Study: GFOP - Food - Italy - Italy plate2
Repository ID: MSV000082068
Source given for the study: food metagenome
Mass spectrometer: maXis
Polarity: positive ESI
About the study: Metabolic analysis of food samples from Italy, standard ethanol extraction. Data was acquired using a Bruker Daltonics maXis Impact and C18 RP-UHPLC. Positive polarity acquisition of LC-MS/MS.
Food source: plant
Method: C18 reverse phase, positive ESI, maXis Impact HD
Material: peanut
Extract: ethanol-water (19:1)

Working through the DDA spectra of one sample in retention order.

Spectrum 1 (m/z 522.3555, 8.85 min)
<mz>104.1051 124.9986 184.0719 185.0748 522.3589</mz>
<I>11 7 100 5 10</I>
<label>"" "C2H6O4P+" "C5H15NO4P+" "" ""</label>
Best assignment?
The ion is C26H53NO7P+. (p = 1.00)

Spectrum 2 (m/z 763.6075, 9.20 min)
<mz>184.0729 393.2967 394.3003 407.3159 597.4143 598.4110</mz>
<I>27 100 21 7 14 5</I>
<label>"C9H12O4+•" "" "" "" "" ""</label>
Which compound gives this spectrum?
The ion is C44H84NaO8+. Class: Fatty Acyls. (p = 0.99)

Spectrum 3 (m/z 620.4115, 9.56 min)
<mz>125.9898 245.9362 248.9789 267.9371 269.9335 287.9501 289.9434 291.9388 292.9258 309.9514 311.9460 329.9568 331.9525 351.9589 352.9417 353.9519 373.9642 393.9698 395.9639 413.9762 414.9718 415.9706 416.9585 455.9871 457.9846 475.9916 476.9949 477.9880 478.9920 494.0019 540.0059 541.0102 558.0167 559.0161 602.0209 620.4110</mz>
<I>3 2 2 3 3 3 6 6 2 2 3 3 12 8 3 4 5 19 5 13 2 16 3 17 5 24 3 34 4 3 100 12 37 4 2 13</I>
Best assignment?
Not annotated.

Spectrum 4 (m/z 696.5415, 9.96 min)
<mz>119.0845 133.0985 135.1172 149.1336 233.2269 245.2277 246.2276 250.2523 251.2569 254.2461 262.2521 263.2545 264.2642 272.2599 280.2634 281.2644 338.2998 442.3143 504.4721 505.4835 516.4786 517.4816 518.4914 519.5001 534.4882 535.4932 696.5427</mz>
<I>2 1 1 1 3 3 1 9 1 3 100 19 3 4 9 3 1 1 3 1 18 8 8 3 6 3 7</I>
<label>"" "" "" "" "" "" "" "C17H32N+" "" "" "C18H32N+" "" "" "" "C18H34NO+" "" "" "" "" "" "" "" "C34H64NO2+ (loss of C6H10O6)" "" "C34H64NO3+ (loss of C6H10O5)" "" "precursor"</label>
What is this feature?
Likely formula C40H73NO8 ([M+H]+, ion C40H74NO8+). Class: Sphingolipids. (p = 0.99)

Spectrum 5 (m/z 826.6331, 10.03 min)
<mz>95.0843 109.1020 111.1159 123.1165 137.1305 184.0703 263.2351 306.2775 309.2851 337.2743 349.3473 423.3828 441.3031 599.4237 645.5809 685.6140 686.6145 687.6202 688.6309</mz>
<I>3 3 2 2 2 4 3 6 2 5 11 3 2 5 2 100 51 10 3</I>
<label>"" "" "" "" "" "" "" "C20H36NO+" "" "" "" "" "" "" "" "" "C41H85NO4P+ (loss of C6H4O4)" "" ""</label>
What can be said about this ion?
Fragments are those of a phosphatidylethanolamine. Mass fits PE 42:3, C47H88NO8P, as [M+H]+.

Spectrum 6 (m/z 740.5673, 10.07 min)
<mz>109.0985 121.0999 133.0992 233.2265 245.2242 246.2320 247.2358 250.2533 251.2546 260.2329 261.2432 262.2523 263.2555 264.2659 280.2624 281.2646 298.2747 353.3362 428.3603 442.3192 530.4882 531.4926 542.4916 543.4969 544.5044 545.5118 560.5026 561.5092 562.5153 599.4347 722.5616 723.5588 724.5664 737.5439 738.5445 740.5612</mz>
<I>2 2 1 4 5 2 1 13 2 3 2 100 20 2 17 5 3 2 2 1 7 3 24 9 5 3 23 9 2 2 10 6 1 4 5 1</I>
<label>"" "" "" "" "C18H29+" "" "" "" "" "" "" "C18H32N+" "" "" "C18H34NO+" "" "" "" "" "" "C35H64NO2+" "" "C36H64NO2+ (loss of C6H14O7)" "" "C36H66NO2+ (loss of C6H12O7)" "" "C36H66NO3+ (loss of C6H12O6)" "" "" "" "" "" "" "" "" "precursor"</label>
Identity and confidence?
Likely formula C42H77NO9 ([M+H]+, ion C42H78NO9+). Class: Sphingolipids. (p = 0.98)

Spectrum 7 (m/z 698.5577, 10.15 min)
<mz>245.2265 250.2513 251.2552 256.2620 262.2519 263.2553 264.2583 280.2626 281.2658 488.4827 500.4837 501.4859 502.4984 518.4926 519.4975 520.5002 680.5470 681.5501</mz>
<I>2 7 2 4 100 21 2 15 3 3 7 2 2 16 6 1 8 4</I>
<label>"" "C17H32N+" "" "" "C18H32N+" "" "" "C18H34NO+" "" "" "" "" "" "C34H64NO2+ (loss of C6H12O6)" "" "" "" ""</label>
What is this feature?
Likely formula C40H75NO8 ([M+H]+, ion C40H76NO8+). Class: Sphingolipids. (p = 0.99)

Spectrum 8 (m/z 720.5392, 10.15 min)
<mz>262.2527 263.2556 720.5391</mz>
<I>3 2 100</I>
<label>"C18H32N+" "" "precursor"</label>
What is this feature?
[M+Na]+ of HexCer 34:2;O2, C40H75NO8. This ion alone may not settle the call. (p = 0.93)

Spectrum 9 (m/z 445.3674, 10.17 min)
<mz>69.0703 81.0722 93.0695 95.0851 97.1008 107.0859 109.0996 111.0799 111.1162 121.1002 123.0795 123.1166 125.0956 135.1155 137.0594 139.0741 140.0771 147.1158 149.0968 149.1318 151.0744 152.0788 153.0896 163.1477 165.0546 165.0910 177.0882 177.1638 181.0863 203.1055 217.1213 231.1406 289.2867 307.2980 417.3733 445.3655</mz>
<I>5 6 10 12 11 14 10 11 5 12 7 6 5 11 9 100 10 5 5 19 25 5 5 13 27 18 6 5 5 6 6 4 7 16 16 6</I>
<label>"C5H9+" "" "C7H9+" "C7H11+" "C7H13+" "C8H11+" "C8H13+" "C7H11O+" "C8H15+" "C9H13+" "C8H11O+" "C9H15+" "C8H13O+" "C10H15+" "C8H9O2+" "C8H11O2+" "" "C11H15+" "" "C11H17+" "C9H11O2+" "" "C9H13O2+" "C12H19+" "C9H9O3+" "C10H13O2+" "" "C13H21+" "" "C13H15O2+" "C14H17O2+" "" "C21H37+ (loss of C8H12O3)" "C21H39O+ (loss of C8H10O2)" "" "precursor"</label>
Which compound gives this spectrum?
The ion is C29H49O3+. (p = 0.98)

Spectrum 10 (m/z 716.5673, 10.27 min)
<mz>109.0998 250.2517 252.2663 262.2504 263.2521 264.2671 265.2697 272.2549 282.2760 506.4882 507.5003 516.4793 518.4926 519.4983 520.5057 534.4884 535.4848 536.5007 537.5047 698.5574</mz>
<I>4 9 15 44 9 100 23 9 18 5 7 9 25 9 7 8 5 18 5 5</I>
<label>"C8H13+" "C17H32N+" "C17H34N+" "C18H32N+" "" "C18H34N+" "" "C16H34NO2+" "C18H36NO+" "C33H64NO2+" "" "" "C34H64NO2+ (loss of C6H14O7)" "" "C34H66NO2+ (loss of C6H12O7)" "C34H64NO3+ (loss of C6H14O6)" "C38H63O+ (loss of C2H15NO8)" "C34H66NO3+ (loss of C6H12O6)" "" ""</label>
Which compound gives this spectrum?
Likely formula C40H77NO9 ([M+H]+, ion C40H78NO9+). (p = 0.98)

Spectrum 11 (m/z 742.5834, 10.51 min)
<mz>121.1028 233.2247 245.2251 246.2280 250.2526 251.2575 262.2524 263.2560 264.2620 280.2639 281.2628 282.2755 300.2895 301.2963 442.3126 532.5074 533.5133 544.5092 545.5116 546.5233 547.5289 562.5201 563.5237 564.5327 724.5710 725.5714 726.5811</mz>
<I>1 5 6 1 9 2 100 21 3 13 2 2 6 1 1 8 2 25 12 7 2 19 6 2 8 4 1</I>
<label>"" "C17H29+" "C18H29+" "" "C17H32N+" "" "C18H32N+" "" "" "" "" "" "C18H38NO2+" "" "" "C35H66NO2+" "" "C36H66NO2+ (loss of C6H14O7)" "" "C36H68NO2+ (loss of C6H12O7)" "" "" "" "" "C42H78NO8+ (loss of H2O)" "" ""</label>
What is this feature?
Likely formula C42H79NO9 ([M+H]+, ion C42H80NO9+). Class: Sphingolipids. (p = 1.00)

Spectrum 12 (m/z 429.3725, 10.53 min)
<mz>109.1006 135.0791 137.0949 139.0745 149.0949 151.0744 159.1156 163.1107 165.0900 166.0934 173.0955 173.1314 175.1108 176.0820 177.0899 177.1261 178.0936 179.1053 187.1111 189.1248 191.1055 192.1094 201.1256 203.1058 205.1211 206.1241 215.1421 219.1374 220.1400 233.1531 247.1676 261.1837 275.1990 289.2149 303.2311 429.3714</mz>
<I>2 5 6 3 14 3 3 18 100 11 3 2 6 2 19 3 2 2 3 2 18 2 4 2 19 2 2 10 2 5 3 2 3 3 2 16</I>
<label>"" "C9H11O+" "C9H13O+" "" "C10H13O+" "" "" "C11H15O+" "C10H13O2+" "" "" "" "C12H15O+" "" "C11H13O2+" "" "" "" "" "" "C12H15O2+" "" "" "" "C13H17O2+" "" "" "C14H19O2+" "" "C15H21O2+ (loss of C14H28)" "" "" "" "" "" "precursor"</label>
Identity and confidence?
The ion is C29H49O2+. Class: Prenol lipids. (p = 0.99).
Possible structures (probability): Cc1c(C)c2c(c(C)c1O)C=CC(C)(CCCC(C)CCCC(C)CCCC(C)C)O2 as [M+H]+ 12%; Tocopherylquinone, CC1=C(C)C(=O)C(CCC(C)(O)CCCC(C)CCCC(C)CCCC(C)C)=C(C)C1=O as [M+H-H2O]+ 9%; Cc1c(C)c2c(c(C)c1O)CCC(C)(CCCC(C)CCCC(C)CCCC(C)(C)O)O2 as [M+H-H2O]+ 4%; 13-hydroxy-alpha-tocopherol, Cc1c(C)c2c(c(C)c1O)CCC(C)(CCCC(C)CCCC(C)CCCC(C)CO)O2 as [M+H-H2O]+ 3%; something else 72%

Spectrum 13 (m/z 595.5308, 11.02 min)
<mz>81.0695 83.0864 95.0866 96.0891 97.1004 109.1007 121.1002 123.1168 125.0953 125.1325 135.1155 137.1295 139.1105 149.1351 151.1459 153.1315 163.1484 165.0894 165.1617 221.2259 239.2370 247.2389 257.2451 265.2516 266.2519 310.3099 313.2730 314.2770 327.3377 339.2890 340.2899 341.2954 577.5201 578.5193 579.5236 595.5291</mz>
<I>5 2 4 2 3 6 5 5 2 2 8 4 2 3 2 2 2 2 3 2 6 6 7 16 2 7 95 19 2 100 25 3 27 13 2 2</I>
<label>"C6H9+" "" "" "" "" "C8H13+" "C9H13+" "C9H15+" "" "" "C10H15+" "" "" "" "" "" "" "" "" "" "C16H31O+" "C18H31+" "C16H33O2+" "C18H33O+" "" "" "C19H37O3+" "" "" "C21H39O3+" "" "" "" "" "" "precursor"</label>
What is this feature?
Ion formula probably C37H71O5+.

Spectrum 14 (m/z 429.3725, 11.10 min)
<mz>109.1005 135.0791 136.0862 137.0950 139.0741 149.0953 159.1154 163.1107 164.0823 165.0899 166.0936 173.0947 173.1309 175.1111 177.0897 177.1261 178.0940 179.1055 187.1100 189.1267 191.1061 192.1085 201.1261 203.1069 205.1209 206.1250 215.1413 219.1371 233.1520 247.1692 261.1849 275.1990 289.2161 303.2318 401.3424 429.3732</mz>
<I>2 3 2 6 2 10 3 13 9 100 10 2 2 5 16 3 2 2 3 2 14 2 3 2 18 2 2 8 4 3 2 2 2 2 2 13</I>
<label>"" "" "" "C9H13O+" "" "C10H13O+" "" "C11H15O+" "" "C10H13O2+" "" "" "" "C12H15O+" "C11H13O2+" "" "" "" "" "" "C12H15O2+" "" "" "" "C13H17O2+" "" "" "C14H19O2+" "C15H21O2+ (loss of C14H28)" "" "" "" "" "" "" "precursor"</label>
What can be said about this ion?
The ion is C29H49O2+. Class: Prenol lipids. (p = 0.99).
Possible structures (probability): Cc1c(C)c2c(c(C)c1O)C=CC(C)(CCCC(C)CCCC(C)CCCC(C)C)O2 as [M+H]+ 12%; Tocopherylquinone, CC1=C(C)C(=O)C(CCC(C)(O)CCCC(C)CCCC(C)CCCC(C)C)=C(C)C1=O as [M+H-H2O]+ 9%; Cc1c(C)c2c(c(C)c1O)CCC(C)(CCCC(C)CCCC(C)CCCC(C)(C)O)O2 as [M+H-H2O]+ 4%; 13-hydroxy-alpha-tocopherol, Cc1c(C)c2c(c(C)c1O)CCC(C)(CCCC(C)CCCC(C)CCCC(C)CO)O2 as [M+H-H2O]+ 3%; something else 72%
